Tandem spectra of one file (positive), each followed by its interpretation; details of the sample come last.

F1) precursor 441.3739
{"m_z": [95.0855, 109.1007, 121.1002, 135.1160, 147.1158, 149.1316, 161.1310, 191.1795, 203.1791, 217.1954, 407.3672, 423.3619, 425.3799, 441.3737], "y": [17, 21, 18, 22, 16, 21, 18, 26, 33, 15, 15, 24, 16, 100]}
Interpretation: Main product ions: 423.3619 C30H47O+, 203.1791 C15H23+, 191.1795 C14H23+, 149.1316 C11H17+, 135.1160 C10H15+, 109.1007 C8H13+. Composition C30H49O2+; not identified further. Retention 18.0 min.

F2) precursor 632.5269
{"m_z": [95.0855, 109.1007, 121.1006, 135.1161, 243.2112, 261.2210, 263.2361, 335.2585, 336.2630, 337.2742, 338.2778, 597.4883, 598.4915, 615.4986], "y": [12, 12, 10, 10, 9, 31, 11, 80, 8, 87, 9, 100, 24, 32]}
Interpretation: Peaks explained: 597.4883 C39H65O4+, 337.2742 C21H37O3+, 335.2585 C21H35O3+. Head-group and chain ions give diacylglycerol: DG 18:2_18:3, C39H66O5, [M+NH4]+. Retention 18.2 min.

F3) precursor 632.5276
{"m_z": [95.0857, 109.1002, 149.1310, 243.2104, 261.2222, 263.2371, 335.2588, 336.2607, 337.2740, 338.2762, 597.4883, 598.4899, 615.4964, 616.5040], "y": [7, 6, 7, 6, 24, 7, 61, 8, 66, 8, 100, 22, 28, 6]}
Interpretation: Peaks explained: 597.4883 C39H65O4+, 337.2740 C21H37O3+. DG 18:2_18:3, C39H66O5, [M+NH4]+; diacylglycerol by its class-specific fragments. Retention 18.2 min.

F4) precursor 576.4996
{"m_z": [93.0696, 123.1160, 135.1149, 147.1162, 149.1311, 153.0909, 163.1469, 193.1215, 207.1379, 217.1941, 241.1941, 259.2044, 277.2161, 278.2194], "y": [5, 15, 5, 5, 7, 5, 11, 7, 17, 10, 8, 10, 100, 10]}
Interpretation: Assigned ions: 277.2161 C18H29O2+, 207.1379 C13H19O2+. Ion C36H66NO4+, likely [M+NH4]+ of C36H62O4; structure open. Retention 18.3 min.

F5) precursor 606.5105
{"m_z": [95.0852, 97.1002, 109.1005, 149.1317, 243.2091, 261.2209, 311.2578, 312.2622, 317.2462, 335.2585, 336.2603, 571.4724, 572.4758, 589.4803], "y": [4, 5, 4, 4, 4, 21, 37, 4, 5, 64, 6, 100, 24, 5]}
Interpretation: [M+NH4]+ of DG 16:1_18:3, C37H64O5 (rule-based lipid annotation). Retention 18.3 min.

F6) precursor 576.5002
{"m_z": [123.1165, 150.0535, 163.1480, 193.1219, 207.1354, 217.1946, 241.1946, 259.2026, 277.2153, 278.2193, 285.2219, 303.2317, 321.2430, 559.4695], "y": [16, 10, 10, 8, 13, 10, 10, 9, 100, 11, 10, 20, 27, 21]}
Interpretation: Assigned ions: 321.2430 C20H33O3+, 277.2153 C18H29O2+. Ion C36H66NO4+, likely [M+NH4]+ of C36H62O4; structure open. Likely class: Fatty Acyls. Retention 18.4 min.

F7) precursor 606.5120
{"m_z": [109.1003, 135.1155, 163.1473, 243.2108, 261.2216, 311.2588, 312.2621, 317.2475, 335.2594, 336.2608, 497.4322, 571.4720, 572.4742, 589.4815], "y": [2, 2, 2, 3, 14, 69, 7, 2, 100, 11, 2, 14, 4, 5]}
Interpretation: Peaks explained: 589.4815 C37H65O5+, 571.4720 C37H63O4+, 311.2588 C19H35O3+, 261.2216 C18H29O+. DG 16:1_18:3, C37H64O5, [M+NH4]+; diacylglycerol by its class-specific fragments. Retention 18.4 min.

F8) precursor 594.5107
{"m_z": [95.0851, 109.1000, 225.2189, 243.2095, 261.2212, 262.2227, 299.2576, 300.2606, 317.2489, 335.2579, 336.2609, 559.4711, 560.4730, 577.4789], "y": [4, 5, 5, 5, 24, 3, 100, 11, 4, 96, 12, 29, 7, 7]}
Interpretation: Fragments: 559.4711 C36H63O4+, 335.2579 C21H35O3+, 299.2576 C18H35O3+. [M+NH4]+ of DG 15:0_18:3, C36H64O5 (rule-based lipid annotation). Retention 18.5 min.

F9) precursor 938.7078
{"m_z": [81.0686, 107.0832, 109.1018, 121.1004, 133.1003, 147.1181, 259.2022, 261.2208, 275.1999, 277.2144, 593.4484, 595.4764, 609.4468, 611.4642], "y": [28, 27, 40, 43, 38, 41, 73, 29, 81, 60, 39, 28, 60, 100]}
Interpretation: Main product ions: 611.4642 C39H63O5+, 275.1999 C18H27O2+. Composition C57H96NO9+; not identified further. Retention 18.9 min.

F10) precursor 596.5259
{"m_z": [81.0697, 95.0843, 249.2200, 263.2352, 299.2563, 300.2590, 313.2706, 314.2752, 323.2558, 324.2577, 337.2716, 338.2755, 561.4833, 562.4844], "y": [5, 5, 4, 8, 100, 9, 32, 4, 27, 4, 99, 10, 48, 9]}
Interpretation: Fragment formulas: 337.2716 C21H37O3+, 299.2563 C18H35O3+. Fragments are those of a diacylglycerol. Mass fits DG 15:0_18:2, C36H66O5, as [M+NH4]+. Retention 19.2 min.

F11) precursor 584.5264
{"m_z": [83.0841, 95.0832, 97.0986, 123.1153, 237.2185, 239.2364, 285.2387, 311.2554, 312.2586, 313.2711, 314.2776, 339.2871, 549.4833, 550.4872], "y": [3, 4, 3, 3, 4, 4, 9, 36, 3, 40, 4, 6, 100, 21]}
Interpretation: diacylglycerol; DG 16:0_16:1; C35H66O5; [M+NH4]+. Retention 19.4 min.

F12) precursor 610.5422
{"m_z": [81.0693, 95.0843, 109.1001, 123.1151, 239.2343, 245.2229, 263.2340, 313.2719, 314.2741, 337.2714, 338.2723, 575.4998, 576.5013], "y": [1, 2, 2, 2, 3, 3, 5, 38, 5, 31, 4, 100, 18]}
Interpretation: Fragment formulas: 575.4998 C37H67O4+, 337.2714 C21H37O3+, 313.2719 C19H37O3+. [M+NH4]+ of DG 16:0_18:2, C37H68O5 (rule-based lipid annotation). Retention 19.5 min.

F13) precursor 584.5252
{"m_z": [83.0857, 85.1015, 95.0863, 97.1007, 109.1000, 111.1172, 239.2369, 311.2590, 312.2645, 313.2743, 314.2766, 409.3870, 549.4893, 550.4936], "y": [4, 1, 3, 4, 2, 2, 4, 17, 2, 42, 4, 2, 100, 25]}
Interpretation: [M+NH4]+ of DG 16:0_16:1, C35H66O5 (rule-based lipid annotation). Retention 19.8 min.

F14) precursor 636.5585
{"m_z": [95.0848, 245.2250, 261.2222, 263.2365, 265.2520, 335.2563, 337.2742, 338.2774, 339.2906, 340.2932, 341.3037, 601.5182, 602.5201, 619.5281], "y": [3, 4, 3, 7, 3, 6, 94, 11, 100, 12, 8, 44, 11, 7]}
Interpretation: Fragments: 619.5281 C39H71O5+, 601.5182 C39H69O4+, 341.3037 C21H41O3+, 337.2742 C21H37O3+. Composition C39H74NO5+; not identified further. Likely class: Glycerolipids. Retention 19.8 min.

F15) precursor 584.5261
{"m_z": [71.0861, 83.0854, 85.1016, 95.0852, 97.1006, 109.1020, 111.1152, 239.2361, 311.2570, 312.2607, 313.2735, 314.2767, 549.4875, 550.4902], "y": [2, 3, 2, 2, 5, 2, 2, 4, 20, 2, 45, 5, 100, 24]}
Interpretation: Peaks explained: 549.4875 C35H65O4+, 313.2735 C19H37O3+. diacylglycerol; DG 16:0_16:1; C35H66O5; [M+NH4]+. Retention 19.8 min.

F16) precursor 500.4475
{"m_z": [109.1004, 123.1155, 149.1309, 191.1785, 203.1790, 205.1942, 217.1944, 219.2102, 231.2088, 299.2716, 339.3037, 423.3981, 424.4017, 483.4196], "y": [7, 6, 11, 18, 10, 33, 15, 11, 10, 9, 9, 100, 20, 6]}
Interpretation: Fragments: 423.3981 C31H51+, 217.1944 C16H25+, 205.1942 C15H25+, 191.1785 C14H23+. Ion C33H58NO2+, likely [M+NH4]+ of C33H54O2; structure open. Retention 19.8 min.

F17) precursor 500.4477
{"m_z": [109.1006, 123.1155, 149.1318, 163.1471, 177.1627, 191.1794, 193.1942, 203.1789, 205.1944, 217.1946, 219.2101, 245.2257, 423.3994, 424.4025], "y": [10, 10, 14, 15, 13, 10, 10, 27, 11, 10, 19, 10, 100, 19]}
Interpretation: Ion C33H58NO2+, likely [M+NH4]+ of C33H54O2; structure open. Retention 19.9 min.

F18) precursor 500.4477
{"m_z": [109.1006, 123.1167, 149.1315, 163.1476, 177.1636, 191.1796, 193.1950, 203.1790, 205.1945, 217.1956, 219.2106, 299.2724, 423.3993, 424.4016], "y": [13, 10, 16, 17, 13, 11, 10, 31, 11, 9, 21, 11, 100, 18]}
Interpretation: Assigned ions: 423.3993 C31H51+, 219.2106 C16H27+, 203.1790 C15H23+, 177.1636 C13H21+, 163.1476 C12H19+, 149.1315 C11H17+. Ion C33H58NO2+, likely [M+NH4]+ of C33H54O2; structure open. Retention 19.9 min.

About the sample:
Source: Euphorbia segetalis
Mass spectrometer: Maxis II q-TOF
Study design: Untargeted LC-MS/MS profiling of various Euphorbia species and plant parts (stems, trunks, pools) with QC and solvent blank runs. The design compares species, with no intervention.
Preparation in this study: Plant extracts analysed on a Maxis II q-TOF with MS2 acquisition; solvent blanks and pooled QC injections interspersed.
Dataset: Various plant parts
